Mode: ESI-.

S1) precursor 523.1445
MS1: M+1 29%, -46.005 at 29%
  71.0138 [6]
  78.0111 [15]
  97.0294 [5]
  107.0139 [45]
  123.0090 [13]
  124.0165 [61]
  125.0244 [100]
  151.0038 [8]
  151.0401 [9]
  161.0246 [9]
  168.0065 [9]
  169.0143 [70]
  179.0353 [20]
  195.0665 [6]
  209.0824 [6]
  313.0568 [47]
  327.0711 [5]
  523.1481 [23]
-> Level 3: related to the [M-H]- ion of ginnalin A, O=C(OCC1OCC(OC(=O)c2cc(O)c(O)c(O)c2)C(O)C1O)c1cc(O)c(O)c(O)c1, with +C4H8 (+56.0626 Da). Likely C24H28O13, observed as [M-H]-. Treat the relationship as a lead only. Retention 281 s. Collision energy 60.
Fragment ions: 523.1481 = precursor; 209.0824 = C11H13O4-; 195.0665 = C10H11O4-; 169.0143 = C7H5O5-; 125.0244 = C6H5O3-; 124.0165 = C6H4O3-•; 97.0294 = C5H5O2-; 71.0138 = C3H3O2-

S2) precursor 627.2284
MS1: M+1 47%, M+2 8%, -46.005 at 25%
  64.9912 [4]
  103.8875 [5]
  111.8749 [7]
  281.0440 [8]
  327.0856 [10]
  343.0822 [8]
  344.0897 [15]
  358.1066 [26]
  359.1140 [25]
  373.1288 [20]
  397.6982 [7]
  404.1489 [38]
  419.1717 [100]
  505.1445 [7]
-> Composition C29H39O15-; not identified further. Likely class: Lignan glycosides. Retention 282 s. Collision energy 60.
Fragment ions: 419.1717 = C22H27O8-; 373.1288 = C20H21O7-; 359.1140 = C19H19O7-; 358.1066 = C19H18O7-•; 344.0897 = C18H16O7-•; 343.0822 = C18H15O7-

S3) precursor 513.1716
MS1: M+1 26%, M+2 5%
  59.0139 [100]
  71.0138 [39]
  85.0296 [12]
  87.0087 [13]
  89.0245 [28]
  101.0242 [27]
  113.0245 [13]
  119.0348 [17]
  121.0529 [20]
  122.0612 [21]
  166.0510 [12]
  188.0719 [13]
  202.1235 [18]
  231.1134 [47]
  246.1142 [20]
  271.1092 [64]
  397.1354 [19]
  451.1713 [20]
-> Likely formula C22H30N2O12 ([M-H]-, ion C22H29N2O12-). Retention 282 s. Collision energy 60.
Fragment ions: 451.1713 = C21H27N2O9- loss of CH2O3; 397.1354 = C15H25O12-; 271.1092 = C15H15N2O3-; 246.1142 = C14H16NO3-; 231.1134 = C13H15N2O2-; 202.1235 = C13H16NO-; 188.0719 = C11H10NO2-; 166.0510 = C8H8NO3-; 122.0612 = C7H8NO-; 121.0529 = C7H7NO-•; 119.0348 = C4H7O4-; 113.0245 = C5H5O3-; 101.0242 = C4H5O3-; 89.0245 = C3H5O3-; 87.0087 = C3H3O3-; 85.0296 = C4H5O2-; 71.0138 = C3H3O2-; 59.0139 = C2H3O2-

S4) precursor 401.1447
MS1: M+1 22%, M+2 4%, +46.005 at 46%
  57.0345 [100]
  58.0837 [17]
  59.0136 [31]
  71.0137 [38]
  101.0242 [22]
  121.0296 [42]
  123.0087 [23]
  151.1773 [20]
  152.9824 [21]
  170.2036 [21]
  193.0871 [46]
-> Composition C18H25O10-; not identified further. Retention 282 s. Collision energy 60.
Fragment ions: 193.0871 = C11H13O3-; 121.0296 = C7H5O2-; 101.0242 = C4H5O3-; 71.0137 = C3H3O2-; 59.0136 = C2H3O2-; 57.0345 = C3H5O-

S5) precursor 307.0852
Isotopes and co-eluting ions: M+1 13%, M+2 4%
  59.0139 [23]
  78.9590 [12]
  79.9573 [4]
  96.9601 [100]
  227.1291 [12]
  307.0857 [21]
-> Likely formula C12H20O7S ([M-H]-, ion C12H19O7S-). Retention 283 s. Collision energy 60.
Fragment ions: 307.0857 = precursor; 227.1291 = C12H19O4- loss of SO3; 96.9601 = HO4S-; 59.0139 = C2H3O2-
Chance of each structure for C12H20O7S [M-H]-: 0.16 11-sulfooxy-9,10-dihydrojasmonic acid, CC(CCCC1C(=O)CCC1CC(=O)O)OS(=O)(=O)O; 0.06 12-sulfooxy-9,10-dihydrojasmonic acid, O=C(O)CC1CCC(=O)C1CCCCCOS(=O)(=O)O; 0.78 something else

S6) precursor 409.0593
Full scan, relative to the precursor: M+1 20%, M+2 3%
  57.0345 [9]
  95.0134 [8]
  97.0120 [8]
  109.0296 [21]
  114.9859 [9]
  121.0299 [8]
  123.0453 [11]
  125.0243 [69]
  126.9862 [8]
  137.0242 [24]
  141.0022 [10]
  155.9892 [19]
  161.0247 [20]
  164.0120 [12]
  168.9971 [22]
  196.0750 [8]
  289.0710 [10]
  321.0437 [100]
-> Composition C18H17O9S-; not identified further. Retention 283 s. Collision energy 60.
Fragment ions: 321.0437 = C15H13O6S- loss of C3H4O3; 289.0710 = C15H13O6-; 168.9971 = C7H5O3S-; 161.0247 = C9H5O3-; 155.9892 = C6H4O3S-•; 141.0022 = C6H5O2S-; 137.0242 = C7H5O3-; 126.9862 = C5H3O2S-; 125.0243 = C6H5O3-; 123.0453 = C7H7O2-; 121.0299 = C7H5O2-; 114.9859 = C4H3O2S-; 109.0296 = C6H5O2-; 97.0120 = C5H5S-; 95.0134 = C5H3O2-; 57.0345 = C3H5O-

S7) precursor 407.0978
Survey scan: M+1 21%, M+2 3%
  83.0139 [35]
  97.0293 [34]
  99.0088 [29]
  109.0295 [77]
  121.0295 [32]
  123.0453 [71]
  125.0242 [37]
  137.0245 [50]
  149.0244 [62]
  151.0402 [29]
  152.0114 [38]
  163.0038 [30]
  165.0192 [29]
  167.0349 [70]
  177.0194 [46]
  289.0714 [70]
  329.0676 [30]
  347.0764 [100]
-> Composition C19H19O10-; not identified further. Retention 284 s. Collision energy 60.
Fragment ions: 347.0764 = C17H15O8- loss of C2H4O2; 329.0676 = C17H13O7- loss of C2H6O3; 289.0714 = C15H13O6-; 177.0194 = C9H5O4-; 167.0349 = C8H7O4-; 165.0192 = C8H5O4-; 152.0114 = C7H4O4-•; 151.0402 = C8H7O3-; 149.0244 = C8H5O3-; 137.0245 = C7H5O3-; 125.0242 = C6H5O3-; 123.0453 = C7H7O2-; 121.0295 = C7H5O2-; 109.0295 = C6H5O2-; 99.0088 = C4H3O3-; 97.0293 = C5H5O2-; 83.0139 = C4H3O2-

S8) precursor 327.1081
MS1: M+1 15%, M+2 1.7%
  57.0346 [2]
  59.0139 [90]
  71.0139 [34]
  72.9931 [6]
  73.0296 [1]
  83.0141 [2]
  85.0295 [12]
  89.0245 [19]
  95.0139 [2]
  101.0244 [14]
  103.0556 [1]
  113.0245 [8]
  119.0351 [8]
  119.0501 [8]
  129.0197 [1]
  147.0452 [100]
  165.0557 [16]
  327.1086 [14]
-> Composition C15H19O8-; not identified further. Retention 284 s. Collision energy 60.
Fragment ions: 327.1086 = precursor; 165.0557 = C9H9O3-; 147.0452 = C9H7O2-; 119.0501 = C8H7O-; 119.0351 = C4H7O4-; 113.0245 = C5H5O3-; 101.0244 = C4H5O3-; 89.0245 = C3H5O3-; 85.0295 = C4H5O2-; 72.9931 = C2HO3-; 71.0139 = C3H3O2-; 59.0139 = C2H3O2-

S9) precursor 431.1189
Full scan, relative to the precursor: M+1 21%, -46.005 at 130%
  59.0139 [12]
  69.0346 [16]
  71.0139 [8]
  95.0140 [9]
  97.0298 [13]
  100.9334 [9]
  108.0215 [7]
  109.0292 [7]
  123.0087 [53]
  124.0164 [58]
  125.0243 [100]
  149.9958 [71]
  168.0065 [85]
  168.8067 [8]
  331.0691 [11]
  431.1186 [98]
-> Composition C18H23O12-; not identified further. Retention 285 s. Collision energy 60.
Fragment ions: 431.1186 = precursor; 168.0065 = C7H4O5-•; 125.0243 = C6H5O3-; 124.0164 = C6H4O3-•; 109.0292 = C6H5O2-; 97.0298 = C5H5O2-; 95.0140 = C5H3O2-; 71.0139 = C3H3O2-; 69.0346 = C4H5O-; 59.0139 = C2H3O2-

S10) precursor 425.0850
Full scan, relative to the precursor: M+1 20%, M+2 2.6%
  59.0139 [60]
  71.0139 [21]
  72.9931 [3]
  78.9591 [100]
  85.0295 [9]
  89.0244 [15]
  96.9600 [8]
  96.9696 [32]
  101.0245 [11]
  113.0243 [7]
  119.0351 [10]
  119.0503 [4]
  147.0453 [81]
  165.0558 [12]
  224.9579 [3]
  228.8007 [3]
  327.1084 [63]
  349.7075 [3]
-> Level 4: C15H23O12P | [M-H]-. Retention 285 s. Collision energy 60.
Fragment ions: 327.1084 = C15H19O8- loss of H3PO4; 165.0558 = C9H9O3-; 147.0453 = C9H7O2-; 119.0351 = C4H7O4-; 113.0243 = C5H5O3-; 101.0245 = C4H5O3-; 96.9696 = H2O4P-; 89.0244 = C3H5O3-; 85.0295 = C4H5O2-; 78.9591 = O3P-; 71.0139 = C3H3O2-; 59.0139 = C2H3O2-

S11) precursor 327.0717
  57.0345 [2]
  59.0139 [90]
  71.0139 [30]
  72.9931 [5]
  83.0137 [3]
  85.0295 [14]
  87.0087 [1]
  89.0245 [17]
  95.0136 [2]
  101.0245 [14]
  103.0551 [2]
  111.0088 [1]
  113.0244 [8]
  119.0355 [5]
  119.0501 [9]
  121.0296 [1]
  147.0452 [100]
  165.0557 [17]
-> Likely formula C14H16O9 ([M-H]-, ion C14H15O9-). Retention 287 s. Collision energy 60.
Fragment ions: 165.0557 = C9H9O3-; 147.0452 = C9H7O2-; 119.0501 = C8H7O-; 119.0355 = C4H7O4-; 113.0244 = C5H5O3-; 101.0245 = C4H5O3-; 89.0245 = C3H5O3-; 85.0295 = C4H5O2-; 72.9931 = C2HO3-; 71.0139 = C3H3O2-; 59.0139 = C2H3O2-

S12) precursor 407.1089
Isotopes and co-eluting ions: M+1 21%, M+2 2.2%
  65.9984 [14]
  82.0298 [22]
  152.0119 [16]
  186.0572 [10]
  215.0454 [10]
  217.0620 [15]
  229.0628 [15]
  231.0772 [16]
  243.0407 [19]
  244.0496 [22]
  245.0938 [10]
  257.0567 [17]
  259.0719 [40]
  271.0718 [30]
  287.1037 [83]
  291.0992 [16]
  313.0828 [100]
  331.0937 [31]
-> Likely formula C18H20N2O9 ([M-H]-, ion C18H19N2O9-). Retention 287 s. Collision energy 60.
Fragment ions: 331.0937 = C16H15N2O6- loss of C2H4O3; 313.0828 = C16H13N2O5- loss of C2H6O4; 291.0992 = C14H15N2O5-; 287.1037 = C15H15N2O4-; 271.0718 = C14H11N2O4-; 259.0719 = C13H11N2O4-; 257.0567 = C13H9N2O4-; 245.0938 = C13H13N2O3-; 244.0496 = C12H8N2O4-•; 243.0407 = C12H7N2O4-; 231.0772 = C12H11N2O3-; 229.0628 = C12H9N2O3-; 217.0620 = C11H9N2O3-; 215.0454 = C11H7N2O3-; 152.0119 = C7H4O4-•; 82.0298 = C4H4NO-; 65.9984 = C3NO-

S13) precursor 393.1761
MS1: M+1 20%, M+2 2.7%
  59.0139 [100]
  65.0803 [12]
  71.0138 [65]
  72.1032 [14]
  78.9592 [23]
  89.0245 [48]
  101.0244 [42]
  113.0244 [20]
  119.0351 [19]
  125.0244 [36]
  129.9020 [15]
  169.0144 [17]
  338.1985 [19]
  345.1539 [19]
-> Composition C17H29O10-; not identified further. Retention 290 s. Collision energy 60.
Fragment ions: 169.0144 = C7H5O5-; 125.0244 = C6H5O3-; 119.0351 = C4H7O4-; 113.0244 = C5H5O3-; 101.0244 = C4H5O3-; 89.0245 = C3H5O3-; 71.0138 = C3H3O2-; 59.0139 = C2H3O2-

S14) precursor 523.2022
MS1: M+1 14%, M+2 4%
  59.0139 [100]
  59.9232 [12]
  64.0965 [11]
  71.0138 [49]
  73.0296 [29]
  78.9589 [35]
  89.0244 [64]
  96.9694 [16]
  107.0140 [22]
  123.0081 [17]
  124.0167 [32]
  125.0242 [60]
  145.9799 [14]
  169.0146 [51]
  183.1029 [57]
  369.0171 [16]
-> Likely formula C21H34O12 ([M+HCOO]-, ion C22H35O14-). Retention 291 s. Collision energy 60.
Fragment ions: 183.1029 = C10H15O3-; 169.0146 = C7H5O5-; 125.0242 = C6H5O3-; 124.0167 = C6H4O3-•; 89.0244 = C3H5O3-; 73.0296 = C3H5O2-; 71.0138 = C3H3O2-; 59.0139 = C2H3O2-
Chance of each structure for C21H34O12 [M+HCOO]-: 0.10 CC(C)(O)C1CC=C(C(=O)OC2OC(COC3OCC(O)C(O)C3O)C(O)C(O)C2O)CC1; 0.03 C=CC(C)(O)CCC=C(C)C(=O)OC1OC(COC2OCC(O)C(O)C2O)C(O)C(O)C1O (in silico); 0.87 something else

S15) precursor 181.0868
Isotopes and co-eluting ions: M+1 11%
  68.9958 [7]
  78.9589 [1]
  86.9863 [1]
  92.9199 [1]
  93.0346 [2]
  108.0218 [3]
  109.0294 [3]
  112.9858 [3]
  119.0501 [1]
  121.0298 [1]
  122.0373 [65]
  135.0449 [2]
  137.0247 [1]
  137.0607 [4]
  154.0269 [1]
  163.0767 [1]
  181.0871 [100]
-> Composition C10H13O3-; not identified further. Retention 292 s. Collision energy 60.
Fragment ions: 181.0871 = precursor; 137.0607 = C8H9O2- loss of C2H4O; 122.0373 = C7H6O2-•; 109.0294 = C6H5O2- loss of C4H8O

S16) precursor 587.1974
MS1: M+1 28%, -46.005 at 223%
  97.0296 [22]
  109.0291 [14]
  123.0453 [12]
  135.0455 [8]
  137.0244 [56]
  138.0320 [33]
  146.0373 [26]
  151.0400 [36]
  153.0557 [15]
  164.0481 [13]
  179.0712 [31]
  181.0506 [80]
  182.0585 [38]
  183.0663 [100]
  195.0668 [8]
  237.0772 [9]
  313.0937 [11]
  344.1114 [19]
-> Composition C26H35O15-; not identified further. Retention 292 s. Collision energy 60.
Fragment ions: 344.1114 = C15H20O9-•; 313.0937 = C14H17O8-; 237.0772 = C12H13O5-; 195.0668 = C10H11O4-; 183.0663 = C9H11O4-; 182.0585 = C9H10O4-•; 181.0506 = C9H9O4-; 179.0712 = C10H11O3-; 164.0481 = C9H8O3-•; 153.0557 = C8H9O3-; 151.0400 = C8H7O3-; 146.0373 = C9H6O2-•; 138.0320 = C7H6O3-•; 137.0244 = C7H5O3-; 135.0455 = C8H7O2-; 123.0453 = C7H7O2-; 109.0291 = C6H5O2-; 97.0296 = C5H5O2-

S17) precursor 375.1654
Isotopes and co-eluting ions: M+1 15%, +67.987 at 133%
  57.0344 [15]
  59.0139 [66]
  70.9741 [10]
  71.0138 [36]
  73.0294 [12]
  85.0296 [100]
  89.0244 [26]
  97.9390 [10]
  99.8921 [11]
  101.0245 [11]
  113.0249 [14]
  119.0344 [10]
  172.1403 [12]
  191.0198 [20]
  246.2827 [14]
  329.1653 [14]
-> Composition C17H27O9-; not identified further. Retention 293 s. Collision energy 60.
Fragment ions: 191.0198 = C6H7O7-; 119.0344 = C4H7O4-; 113.0249 = C5H5O3-; 101.0245 = C4H5O3-; 89.0244 = C3H5O3-; 85.0296 = C4H5O2-; 73.0294 = C3H5O2-; 71.0138 = C3H3O2-; 59.0139 = C2H3O2-; 57.0344 = C3H5O-

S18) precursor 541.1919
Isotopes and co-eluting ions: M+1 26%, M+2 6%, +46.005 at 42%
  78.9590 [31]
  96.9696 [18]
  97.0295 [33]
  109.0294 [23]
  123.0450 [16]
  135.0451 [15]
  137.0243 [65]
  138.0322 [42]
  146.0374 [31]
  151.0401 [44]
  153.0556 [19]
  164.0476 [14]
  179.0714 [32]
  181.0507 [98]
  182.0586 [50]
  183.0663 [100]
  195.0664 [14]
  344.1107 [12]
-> Composition C25H33O13-; not identified further. Retention 293 s. Collision energy 60.
Fragment ions: 344.1107 = C15H20O9-•; 195.0664 = C10H11O4-; 183.0663 = C9H11O4-; 182.0586 = C9H10O4-•; 181.0507 = C9H9O4-; 179.0714 = C10H11O3-; 164.0476 = C9H8O3-•; 153.0556 = C8H9O3-; 151.0401 = C8H7O3-; 146.0374 = C9H6O2-•; 138.0322 = C7H6O3-•; 137.0243 = C7H5O3-; 135.0451 = C8H7O2-; 123.0450 = C7H7O2-; 109.0294 = C6H5O2-; 97.0295 = C5H5O2-

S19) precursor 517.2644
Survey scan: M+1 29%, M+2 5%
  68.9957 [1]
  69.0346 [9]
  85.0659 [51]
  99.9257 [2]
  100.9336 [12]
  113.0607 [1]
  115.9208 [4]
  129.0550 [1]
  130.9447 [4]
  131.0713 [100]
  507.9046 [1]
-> C25H41O11- fits the precursor and fragments; [M-H]- of C25H42O11. Structure not assigned. Retention 294 s. Collision energy 60.
Fragment ions: 131.0713 = C6H11O3-; 85.0659 = C5H9O-; 69.0346 = C4H5O-

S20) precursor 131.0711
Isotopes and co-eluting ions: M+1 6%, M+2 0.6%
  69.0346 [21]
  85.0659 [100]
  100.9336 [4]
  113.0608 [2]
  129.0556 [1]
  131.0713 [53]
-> Composition C6H11O3-; not identified further. Retention 295 s. Collision energy 60.
Fragment ions: 131.0713 = precursor; 85.0659 = C5H9O- loss of CH2O2; 69.0346 = C4H5O- loss of C2H6O2

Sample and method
Mass spectrometer: Thermo Q Exactive Orbitrap
Study design: Holm oak seedlings from two populations were either kept well watered and uninoculated or exposed to combined stress (Phytophthora cinnamomi inoculation plus withheld water). Leaf metabolomes were compared on day 12 to find pathways tied to pathogen and drought response.
Preparation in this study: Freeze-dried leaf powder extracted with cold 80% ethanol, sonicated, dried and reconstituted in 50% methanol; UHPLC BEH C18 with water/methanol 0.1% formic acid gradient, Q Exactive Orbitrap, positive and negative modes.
Method: negative mode
Run type: pooled QC
Sample: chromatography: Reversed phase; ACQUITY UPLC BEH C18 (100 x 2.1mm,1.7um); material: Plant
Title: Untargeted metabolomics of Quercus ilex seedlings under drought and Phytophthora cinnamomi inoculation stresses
